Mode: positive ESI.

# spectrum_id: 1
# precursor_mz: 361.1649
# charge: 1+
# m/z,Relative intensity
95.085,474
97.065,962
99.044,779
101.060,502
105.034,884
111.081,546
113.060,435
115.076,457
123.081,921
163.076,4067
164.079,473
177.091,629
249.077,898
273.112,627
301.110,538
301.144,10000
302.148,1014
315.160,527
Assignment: Composition C20H25O6+; not identified further. Retention 4.5 min.
Peak formulas, by exact mass: 95.085 = C7H11+; 97.065 = C6H9O+; 99.044 = C5H7O2+; 101.060 = C5H9O2+; 105.034 = C7H5O+; 111.081 = C7H11O+; 113.060 = C6H9O2+; 115.076 = C6H11O2+; 163.076 = C10H11O2+; 177.091 = C11H13O2+; 249.077 = C13H13O5+; 301.144 = C18H21O4+ loss of C2H4O2; 315.160 = C19H23O4+ loss of CH2O2

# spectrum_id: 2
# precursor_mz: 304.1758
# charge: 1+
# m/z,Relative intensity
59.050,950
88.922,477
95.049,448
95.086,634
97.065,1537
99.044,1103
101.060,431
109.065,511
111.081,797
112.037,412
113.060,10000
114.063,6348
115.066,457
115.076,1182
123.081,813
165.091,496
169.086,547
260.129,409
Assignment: C14H26NO6+; most likely C14H22O6 as [M+NH4]+. No structure assigned. Retention 4.5 min.
Peak formulas, by exact mass: 59.050 = C3H7O+; 95.049 = C6H7O+; 95.086 = C7H11+; 97.065 = C6H9O+; 99.044 = C5H7O2+; 101.060 = C5H9O2+; 109.065 = C7H9O+; 111.081 = C7H11O+; 113.060 = C6H9O2+; 115.076 = C6H11O2+; 165.091 = C10H13O2+; 169.086 = C9H13O3+
Structure candidates for C14H22O6 [M+NH4]+, most likely first: CC1(C)OCC(C2OC3OC(C)(C)OC3C23CCO3)O1, p=19%; CC1(C)OCC(C2(C)OC3OC(C)(C)OC3C23CO3)O1, p=5%; something else, p=76%

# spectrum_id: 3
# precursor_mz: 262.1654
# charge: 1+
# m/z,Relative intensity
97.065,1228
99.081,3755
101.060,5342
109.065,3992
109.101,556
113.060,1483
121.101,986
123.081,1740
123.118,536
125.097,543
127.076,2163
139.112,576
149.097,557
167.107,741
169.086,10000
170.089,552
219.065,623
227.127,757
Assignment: C12H24NO5+; most likely C12H20O5 as [M+NH4]+. No structure assigned. Retention 4.5 min.
Peak formulas, by exact mass: 97.065 = C6H9O+; 99.081 = C6H11O+; 101.060 = C5H9O2+; 109.065 = C7H9O+; 109.101 = C8H13+; 113.060 = C6H9O2+; 121.101 = C9H13+; 123.118 = C9H15+; 125.097 = C8H13O+; 127.076 = C7H11O2+; 139.112 = C9H15O+; 149.097 = C10H13O+; 167.107 = C10H15O2+ loss of C2H9NO3; 169.086 = C9H13O3+ loss of C3H11NO2; 227.127 = C12H19O4+ loss of H2O + NH3

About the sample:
Source: Homo sapiens
Instrument: Q Exactive
Run details: treatment: peroxymonosulfate bleaching; method: C18 LC-MS/MS positive mode DDA, Q Exactive; material: tooth crown (enamel and dentin)
Title: phase 3 300 human teeth samples
